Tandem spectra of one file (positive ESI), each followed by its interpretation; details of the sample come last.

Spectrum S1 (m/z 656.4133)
strong (>30%): 129.1023 [C6H13N2O+] 70.0651 [C4H8N+] 84.0807 [C5H10N+] 86.0964 [C5H12N+] 302.1503 [C16H20N3O3+]
medium (5-30%): 656.4092 [C34H54N7O6+ (precursor)] 430.2424 188.0702 [C11H10NO2+] 91.0671 205.0974 [C11H13N2O2+] 317.3539 95.9007 349.4102
Identity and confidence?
Likely formula C34H53N7O6 ([M+H]+, ion C34H54N7O6+). Likely class: Polypeptides. Elutes at 4.2 min.

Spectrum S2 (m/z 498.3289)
strong (>30%): 70.0651 [C4H8N+] 286.1755 [C13H24N3O4+]
medium (5-30%): 86.0962 [C5H12N+] 58.0653 [C3H8N+] 183.1492 [C10H19N2O+] 211.1440 [C11H19N2O2+] 140.1430 [C9H18N+] 189.1233 [C8H17N2O3+] 72.0807 [C4H10N+] 185.1645 [C10H21N2O+] 414.0128 217.2774 217.2531 67.9773 57.0342 [C3H5O+]
Best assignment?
Likely formula C24H43N5O6 ([M+H]+, ion C24H44N5O6+). Elutes at 4.2 min.
Chance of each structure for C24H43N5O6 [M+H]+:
CC(C)CC(N)C(=O)NC(C(=O)N1CCCC1C(=O)NC(CC(C)C)C(=O)NCC(=O)O)C(C)C (in silico) 7%
CCC(C)C(N)C(=O)NC(C(=O)N1CCCC1C(=O)NC(CC(C)C)C(=O)NCC(=O)O)C(C)C (in silico) 3%
other 90%

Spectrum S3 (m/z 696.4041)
strong (>30%): 696.4027 [C31H54N9O9+ (precursor)] 70.0651 [C4H8N+] 86.0964 [C5H12N+]
medium (5-30%): 60.0446 [C2H6NO+] 255.1446 140.0819 [C6H10N3O+] 158.0923 [C6H12N3O2+] 197.1291 [C10H17N2O2+] 175.1192 [C6H15N4O2+] 115.0864 [C5H11N2O+]
weak (<5%): 84.0445 [C4H6NO+] 112.0870 [C5H10N3+] 173.1288 [C8H17N2O2+] 272.1719 [C11H22N5O3+] 60.0559 598.2637 252.1972 116.0704 187.1394 201.2405 98.8975
Identity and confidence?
Likely formula C31H53N9O9 ([M+H]+, ion C31H54N9O9+). Elutes at 4.3 min.

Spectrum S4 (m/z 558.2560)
strong (>30%): 120.0807 [C8H10N+]
medium (5-30%): 60.0446 [C2H6NO+] 207.1130 [C11H15N2O2+] 235.1073 [C12H15N2O3+] 313.1521 228.0975 [C9H14N3O4+] 375.1644 347.1688 159.0762 [C6H11N2O3+] 210.0874 [C9H12N3O3+] 166.0865 [C9H12NO2+]
weak (<5%): 141.0657 [C6H9N2O2+] 365.1803 162.0916 144.0808 131.0817 393.1744 246.1084 87.0551 83.0603 91.0611 357.1557 382.1742 113.0709 400.1854 189.1030 160.0759 70.0288
Which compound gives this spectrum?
Likely formula C27H35N5O8 ([M+H]+, ion C27H36N5O8+). Likely class: Polypeptides. Elutes at 4.3 min.
Chance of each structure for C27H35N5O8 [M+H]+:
CC(NC(=O)C(N)CO)C(=O)NC(CO)C(=O)NC(Cc1ccccc1)C(=O)NC(Cc1ccccc1)C(=O)O (in silico) 13%
CC(N)C(=O)NC(CO)C(=O)NC(CO)C(=O)NC(Cc1ccccc1)C(=O)NC(Cc1ccccc1)C(=O)O (in silico) 9%
other 78%

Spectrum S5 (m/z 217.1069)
strong (>30%): 155.0702 [C8H11O3+] 111.0440 [C6H7O2+] 217.1069 [C10H17O5+ (precursor)] 173.0808 [C8H13O4+] 83.0491 [C5H7O+] 55.0545 [C4H7+]
medium (5-30%): 101.0597 [C5H9O2+] 129.0547 [C6H9O3+] 89.0597 [C4H9O2+] 199.0963 [C10H15O4+] 113.0595 [C6H9O2+] 127.0754 [C7H11O2+] 59.0494 [C3H7O+]
weak (<5%): 72.0809 162.9951
What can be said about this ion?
Likely formula C10H16O5 ([M+H]+, ion C10H17O5+). Elutes at 4.4 min.
Chance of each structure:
Lactone G (AA-DEG), O=C1CCCCC(=O)OCCOCCO1 as [M+H]+ 30%
bis(2-hydroxyethyl) hexanedioate, O=C(CCCCC(=O)OCCO)OCCO as [M+H-H2O]+ 14%
other 56%

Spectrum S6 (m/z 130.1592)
strong (>30%): 130.1590 [C8H20N+ (precursor)] 88.1120 [C5H14N+]
medium (5-30%): 57.0701 [C4H9+]
weak (<5%): 74.0965 [C4H12N+] 84.0807 74.0235 87.0039 86.0962 85.0647
Annotation?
Ion formula C8H20N+; adduct and structure open. Elutes at 4.6 min.

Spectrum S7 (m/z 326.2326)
strong (>30%): 76.0392 [C2H6NO2+] 95.0854 [C7H11+] 81.0698 [C6H9+] 251.2000 [C16H27O2+] 67.0543 [C5H7+] 109.1011 [C8H13+] 326.2314 [C18H32NO4+ (precursor)] 55.0544 [C4H7+] 93.0698 [C7H9+]
medium (5-30%): 107.0854 [C8H11+] 69.0698 [C5H9+] 79.0541 [C6H7+] 121.1011 [C9H13+] 233.1894 [C16H25O+] 83.0853 [C6H11+] 280.2258 308.2233 215.1791 [C16H23+] 123.1166 [C9H15+] 135.1165 [C10H15+] 97.1011 [C7H13+] 91.0542 [C7H7+] 145.1009 [C11H13+] 131.0855 [C10H11+] 133.1011 [C10H13+] 269.2100 149.1323 [C11H17+] 55.0179 [C3H3O+] 97.0649 [C6H9O+] 159.1173 [C12H15+] 105.0699 [C8H9+] 125.0960 [C8H13O+] 91.0674 111.0803 [C7H11O+] 57.0336 [C3H5O+]
weak (<5%): 139.1119 [C9H15O+]
Annotation?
Ion formula C18H32NO4+; adduct and structure open. Elutes at 4.7 min.

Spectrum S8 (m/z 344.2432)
strong (>30%): 76.0392 251.2002 [C16H27O2+] 95.0854 [C7H11+] 81.0699 [C6H9+] 326.2316 [C18H32NO4+] 67.0542 [C5H7+] 109.1011 [C8H13+]
medium (5-30%): 308.2207 55.0544 [C4H7+] 93.0701 [C7H9+] 107.0853 [C8H11+] 79.0541 [C6H7+] 215.1792 [C16H23+] 233.1895 [C16H25O+] 91.0674 121.1009 [C9H13+] 135.1164 [C10H15+] 83.0853 [C6H11+] 280.2260 69.0699 [C5H9+] 159.1162 [C12H15+] 133.1011 [C10H13+] 105.0698 [C8H9+] 123.1167 [C9H15+] 269.2096 131.0857 [C10H11+] 332.8539 91.0540 [C7H7+] 117.0697 [C9H9+] 276.2073 97.1011 [C7H13+] 149.1322 [C11H17+] 126.9489
Which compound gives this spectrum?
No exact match. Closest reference: a known compound, O=C(O)CCCCCCCCCCC(=O)CCCCC(=O)O ([M+H]+ 315.2166), shifted by +29.0265 (+CH3N). Likely C18H33NO5, observed as [M+H]+. The formula is firmer than the structure. Elutes at 4.7 min.

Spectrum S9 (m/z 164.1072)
strong (>30%): 164.1069 [C10H14NO+ (precursor)]
medium (5-30%): 146.0964 [C10H12N+] 132.0807 [C9H10N+] 121.0886 [C8H11N+•] 105.0698 [C8H9+] 123.0804 [C8H11O+] 147.1041 [C10H13N+•]
weak (<5%): 120.0803 [C8H10N+] 107.0854 [C8H11+] 91.0678 58.0289 [C2H4NO+] 95.0853 [C7H11+] 119.0849 [C9H11+] 91.0538 [C7H7+] 79.0541 [C6H7+] 108.0567 131.0719 93.0698 67.0542 [C5H7+] 142.9553
What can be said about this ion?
Likely formula C10H13NO ([M+H]+, ion C10H14NO+). Elutes at 4.8 min.

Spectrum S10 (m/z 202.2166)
strong (>30%): 142.1591 [C9H20N+] 202.2165 [C12H28NO+ (precursor)] 100.1122 [C6H14N+]
medium (5-30%): 58.0653 [C3H8N+] 96.9976 142.1241 78.0708 108.0577
weak (<5%): 57.0700 [C4H9+]
What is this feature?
Likely formula C12H27NO ([M+H]+, ion C12H28NO+). Likely class: Organonitrogen compounds. Elutes at 4.9 min.
Chance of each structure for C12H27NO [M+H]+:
4-(dibutylamino)butan-2-ol, CCCCN(CCCC)CCC(C)O (in silico) 11%
other 89%

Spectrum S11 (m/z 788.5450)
strong (>30%): 603.5333 [C39H71O4+] 184.0731
medium (5-30%): 81.0698 [C6H9+] 67.0542 [C5H7+] 95.0853 [C7H11+] 86.0962 69.0699 [C5H9+] 124.9998 57.0701 [C4H9+] 55.0544 [C4H7+] 79.0541 [C6H7+] 71.0854 [C5H11+] 83.0856 [C6H11+] 109.1009 [C8H13+] 97.1009 [C7H13+] 93.0697 [C7H9+] 91.0546 [C7H7+] 660.6741
weak (<5%): 121.1006 [C9H13+] 183.0411 [C5H12O5P+] 60.0811 123.1167 [C9H15+] 416.9556 220.0170 137.9307 102.8999 448.4979 159.8258 100.0762 93.9090 54.0711
What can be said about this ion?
Fragments are those of a phosphatidylserine. Mass fits PS 36:2, C42H78NO10P, as [M+H]+. Elutes at 5.0 min.

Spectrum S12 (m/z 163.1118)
strong (>30%): 107.0490 [C7H7O+] 135.0804 [C9H11O+]
medium (5-30%): 105.0335 [C7H5O+] 163.1117 [C11H15O+ (precursor)]
Annotation?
Ion formula C11H15O+; adduct and structure open. Elutes at 5.8 min.
Chance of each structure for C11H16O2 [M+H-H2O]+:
1-(4-ethoxyphenyl)propan-1-ol, CCOc1ccc(C(O)CC)cc1 18%
other 82%

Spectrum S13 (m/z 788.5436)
strong (>30%): 603.5344 [C39H71O4+]
medium (5-30%): 81.0698 [C6H9+] 95.0855 [C7H11+] 67.0543 [C5H7+] 69.0698 [C5H9+] 184.0733 55.0545 [C4H7+] 57.0701 [C4H9+] 83.0853 [C6H11+] 79.0542 [C6H7+] 71.0854 [C5H11+] 109.1011 [C8H13+] 97.1008 [C7H13+] 121.1018 [C9H13+] 93.0698 [C7H9+] 447.9704
weak (<5%): 86.0961 676.4739 211.7885 85.1009 [C6H13+] 401.7042 113.9458 174.0799 113.9652 135.1166 [C10H15+] 167.0363 53.0025
Which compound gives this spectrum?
Lipid: PS 36:2 (C42H78NO10P, [M+H]+). Elutes at 5.9 min.

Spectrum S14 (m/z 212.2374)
strong (>30%): 212.2371 [C14H30N+ (precursor)] 58.0653 [C3H8N+]
medium (5-30%): 70.0651 [C4H8N+] 55.0545 [C4H7+]
weak (<5%): 88.9523 158.0060 134.1669 53.9213
Identity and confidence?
Ion formula C14H30N+; adduct and structure open. Elutes at 6.2 min.

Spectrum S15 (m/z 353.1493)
strong (>30%): 190.0497 [C10H8NO3+]
medium (5-30%): 172.0391 [C10H6NO2+] 353.1450 335.1383 [C20H19N2O3+] 164.1069 [C10H14NO+]
weak (<5%): 144.0443 116.0496 128.0702 210.1482
What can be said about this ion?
Tentative composition C20H21N2O4+. Likely class: Benzene and substituted derivatives. Elutes at 6.3 min.

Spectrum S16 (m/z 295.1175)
strong (>30%): 133.0649 [C9H9O+]
medium (5-30%): 97.0284 [C5H5O2+] 105.0696 [C8H9+] 91.0616 295.1190 [C15H19O6+ (precursor)] 79.0542 [C6H7+]
weak (<5%): 107.0854 [C8H11+] 132.9909 151.0750 229.0966
What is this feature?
Ion formula C15H19O6+; adduct and structure open. Elutes at 6.7 min.

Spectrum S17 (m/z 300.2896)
strong (>30%): 58.0653 [C3H8N+] 258.2787 [C16H36NO+] 259.2821
medium (5-30%): 282.2787 [C18H36NO+] 62.0601 [C2H8NO+] 57.0701 [C4H9+] 59.0688
weak (<5%): 71.0855 [C5H11+] 69.0698 81.0698 56.0497 240.2672 67.0543 55.0545 252.2689 85.1011
Identity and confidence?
Likely formula C18H37NO2 ([M+H]+, ion C18H38NO2+). Elutes at 6.7 min.

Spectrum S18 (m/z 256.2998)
strong (>30%): 256.2994 [C17H38N+ (precursor)]
medium (5-30%): 57.0701 [C4H9+] 71.0855 [C5H11+]
weak (<5%): 85.1012 [C6H13+] 102.0735 114.0403 172.8144 70.0072
Identity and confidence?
Ion formula C17H38N+; adduct and structure open. Elutes at 7.1 min.

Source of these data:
Organism or sample type: Homo sapiens
Instrument: Q Exactive
Treatment: before Trikafta
Clinical group: cystic fibrosis
Data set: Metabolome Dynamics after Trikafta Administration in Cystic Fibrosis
